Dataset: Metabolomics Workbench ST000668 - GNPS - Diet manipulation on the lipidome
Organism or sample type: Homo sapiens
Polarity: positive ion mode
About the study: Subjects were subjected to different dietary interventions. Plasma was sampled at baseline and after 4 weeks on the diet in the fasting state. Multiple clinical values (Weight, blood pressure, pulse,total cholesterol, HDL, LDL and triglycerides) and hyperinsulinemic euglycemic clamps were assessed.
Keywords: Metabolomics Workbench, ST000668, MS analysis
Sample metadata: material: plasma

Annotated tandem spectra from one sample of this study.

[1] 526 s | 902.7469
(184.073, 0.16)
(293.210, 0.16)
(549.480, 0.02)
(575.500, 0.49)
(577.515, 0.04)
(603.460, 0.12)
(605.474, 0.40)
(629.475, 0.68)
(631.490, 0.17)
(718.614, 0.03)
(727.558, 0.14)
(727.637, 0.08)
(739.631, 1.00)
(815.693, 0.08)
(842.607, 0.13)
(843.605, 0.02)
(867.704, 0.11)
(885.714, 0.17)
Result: Composition C55H100NO8+; not identified further. Class: Glycerolipids. (p = 0.99).
Annotated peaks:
m/z 184.073 C9H12O4+•
m/z 293.210 C18H29O3+
m/z 575.500 C37H67O4+
m/z 577.515 C37H69O4+
m/z 603.460 C37H63O6+
m/z 605.474 C37H65O6+
m/z 629.475 C39H65O6+
m/z 631.490 C39H67O6+
m/z 867.704 C55H95O7+ loss of H2O + NH3
m/z 885.714 C55H97O8+ loss of NH3

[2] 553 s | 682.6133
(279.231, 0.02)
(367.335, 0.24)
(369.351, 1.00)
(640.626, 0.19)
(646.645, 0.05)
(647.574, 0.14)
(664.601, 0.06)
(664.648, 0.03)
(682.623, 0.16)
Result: Composition C45H80NO3+; not identified further. (p = 1.00).
Annotated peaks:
m/z 367.335 C27H43+
m/z 369.351 C27H45+
m/z 647.574 C45H75O2+ loss of H2O + NH3
m/z 664.601 C45H78NO2+ loss of H2O

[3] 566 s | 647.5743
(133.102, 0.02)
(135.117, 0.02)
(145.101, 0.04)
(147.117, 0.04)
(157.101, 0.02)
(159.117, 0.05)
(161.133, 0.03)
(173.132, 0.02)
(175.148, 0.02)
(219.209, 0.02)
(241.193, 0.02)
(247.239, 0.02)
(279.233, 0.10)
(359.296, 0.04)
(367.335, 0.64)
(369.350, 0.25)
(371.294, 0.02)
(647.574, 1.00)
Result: [M+H]+ of CE 18:3, C45H74O2. (p = 0.91).
Annotated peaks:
m/z 145.101 C11H13+
m/z 147.117 C11H15+
m/z 159.117 C12H15+
m/z 161.133 C12H17+
m/z 279.233 C18H31O2+
m/z 359.296 C24H39O2+
m/z 367.335 C27H43+
m/z 369.350 C27H45+
m/z 647.574 C45H75O2+ (precursor)

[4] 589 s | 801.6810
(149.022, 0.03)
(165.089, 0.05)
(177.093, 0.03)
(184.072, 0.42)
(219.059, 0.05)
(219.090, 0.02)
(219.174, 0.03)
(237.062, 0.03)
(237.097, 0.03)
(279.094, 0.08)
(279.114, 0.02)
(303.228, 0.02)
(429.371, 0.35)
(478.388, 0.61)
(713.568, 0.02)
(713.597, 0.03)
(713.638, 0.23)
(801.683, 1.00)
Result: [M+H]+ of SM 41:1;O2, C46H93N2O6P (rule-based lipid annotation). Only the total of carbons and double bonds is known.
Annotated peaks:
m/z 184.072 C5H15NO4P+
m/z 219.174 C15H23O+
m/z 237.062 C7H14N2O5P+
m/z 429.371 C29H49O2+
m/z 713.597 C41H82N2O5P+ loss of C5H12O
m/z 801.683 C46H94N2O6P+ (precursor)

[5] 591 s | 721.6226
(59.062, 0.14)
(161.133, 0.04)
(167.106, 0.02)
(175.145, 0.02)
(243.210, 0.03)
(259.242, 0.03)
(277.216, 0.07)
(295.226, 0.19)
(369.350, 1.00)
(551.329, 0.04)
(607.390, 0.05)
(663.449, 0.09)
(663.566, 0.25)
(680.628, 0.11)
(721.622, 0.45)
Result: Composition C47H81N2O3+; not identified further. Another ion of the same compound would help confirm this. (p = 0.95).
Annotated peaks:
m/z 161.133 C12H17+
m/z 277.216 C18H29O2+
m/z 295.226 C18H31O3+
m/z 369.350 C27H45+
m/z 663.566 C45H75O3+ loss of C2H6N2
m/z 721.622 C47H81N2O3+ (precursor)

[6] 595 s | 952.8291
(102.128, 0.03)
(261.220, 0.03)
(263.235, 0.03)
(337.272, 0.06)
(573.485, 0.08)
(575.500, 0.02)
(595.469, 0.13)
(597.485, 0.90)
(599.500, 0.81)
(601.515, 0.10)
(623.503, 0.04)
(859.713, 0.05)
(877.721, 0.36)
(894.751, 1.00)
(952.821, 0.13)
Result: Composition C61H110NO6+; not identified further. (p = 0.98).
Annotated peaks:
m/z 337.272 C21H37O3+
m/z 573.485 C37H65O4+
m/z 595.469 C39H63O4+
m/z 597.485 C39H65O4+
m/z 599.500 C39H67O4+
m/z 601.515 C39H69O4+
m/z 894.751 C57H100NO6+ loss of C4H10
m/z 952.821 C61H110NO6+ (precursor)

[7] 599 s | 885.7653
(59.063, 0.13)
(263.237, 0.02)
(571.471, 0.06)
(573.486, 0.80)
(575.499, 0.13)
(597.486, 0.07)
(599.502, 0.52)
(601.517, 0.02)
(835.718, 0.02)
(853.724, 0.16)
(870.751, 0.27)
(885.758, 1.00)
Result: Composition C55H101N2O6+; not identified further. Another ion of the same compound would help confirm this. (p = 0.92)

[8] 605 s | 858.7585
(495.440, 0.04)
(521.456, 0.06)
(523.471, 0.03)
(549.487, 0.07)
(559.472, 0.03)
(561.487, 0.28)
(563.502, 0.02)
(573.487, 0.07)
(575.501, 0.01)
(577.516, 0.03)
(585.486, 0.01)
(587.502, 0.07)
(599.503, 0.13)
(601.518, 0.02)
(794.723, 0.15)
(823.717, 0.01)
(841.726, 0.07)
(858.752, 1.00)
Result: Composition C54H100NO6+; not identified further. (p = 1.00).
Annotated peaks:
m/z 495.440 C31H59O4+
m/z 521.456 C33H61O4+
m/z 523.471 C33H63O4+
m/z 549.487 C35H65O4+
m/z 559.472 C36H63O4+
m/z 561.487 C36H65O4+
m/z 563.502 C36H67O4+
m/z 573.487 C37H65O4+
m/z 577.516 C37H69O4+
m/z 587.502 C38H67O4+
m/z 599.503 C39H67O4+
m/z 601.518 C39H69O4+
m/z 794.723 C49H96NO6+ loss of C5H4
m/z 841.726 C54H97O6+ loss of NH3
m/z 858.752 C54H100NO6+ (precursor)

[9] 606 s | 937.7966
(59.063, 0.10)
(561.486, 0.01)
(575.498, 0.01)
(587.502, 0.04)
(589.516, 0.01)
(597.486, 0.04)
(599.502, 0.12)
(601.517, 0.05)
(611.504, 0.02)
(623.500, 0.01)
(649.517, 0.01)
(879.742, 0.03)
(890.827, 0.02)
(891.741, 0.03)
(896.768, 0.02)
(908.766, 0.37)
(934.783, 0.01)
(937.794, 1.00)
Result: Composition C59H105N2O6+; not identified further. Another ion of the same compound would help confirm this. (p = 0.94).
Annotated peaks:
m/z 611.504 C40H67O4+
m/z 879.742 C57H99O6+ loss of C2H6N2
m/z 891.741 C58H99O6+ loss of CH6N2
m/z 896.768 C57H102NO6+ loss of C2H3N
m/z 908.766 C58H102NO6+ loss of CH3N
m/z 937.794 C59H105N2O6+ (precursor)

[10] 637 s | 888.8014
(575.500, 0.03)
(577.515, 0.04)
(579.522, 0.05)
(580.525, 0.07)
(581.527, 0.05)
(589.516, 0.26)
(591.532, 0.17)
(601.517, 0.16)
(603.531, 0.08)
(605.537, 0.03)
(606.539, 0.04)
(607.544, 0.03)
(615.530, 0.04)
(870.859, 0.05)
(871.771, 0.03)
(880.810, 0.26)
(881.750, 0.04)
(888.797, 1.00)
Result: Composition C56H106NO6+; not identified further. (p = 1.00).
Annotated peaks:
m/z 575.500 C37H67O4+
m/z 577.515 C37H69O4+
m/z 589.516 C38H69O4+
m/z 591.532 C38H71O4+
m/z 601.517 C39H69O4+
m/z 603.531 C39H71O4+
m/z 605.537 C38H71NO4+•
m/z 615.530 C40H71O4+
m/z 871.771 C56H103O6+ loss of NH3
m/z 888.797 C56H106NO6+ (precursor)

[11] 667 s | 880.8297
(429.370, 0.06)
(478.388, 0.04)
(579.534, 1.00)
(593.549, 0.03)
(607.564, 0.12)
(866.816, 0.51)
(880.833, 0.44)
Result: Composition C55H110NO6+; not identified further. (p = 0.97).
Annotated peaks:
m/z 429.370 C29H49O2+
m/z 579.534 C37H71O4+
m/z 607.564 C39H75O4+
m/z 866.816 C54H108NO6+ loss of CH2
m/z 880.833 C55H110NO6+ (precursor)

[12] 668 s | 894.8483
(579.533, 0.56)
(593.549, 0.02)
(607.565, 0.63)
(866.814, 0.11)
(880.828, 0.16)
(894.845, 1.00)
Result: Composition C56H112NO6+; not identified further. (p = 1.00).
Annotated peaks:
m/z 579.533 C37H71O4+
m/z 607.565 C39H75O4+
m/z 866.814 C54H108NO6+ loss of C2H4
m/z 880.828 C55H110NO6+ loss of CH2
m/z 894.845 C56H112NO6+ (precursor)
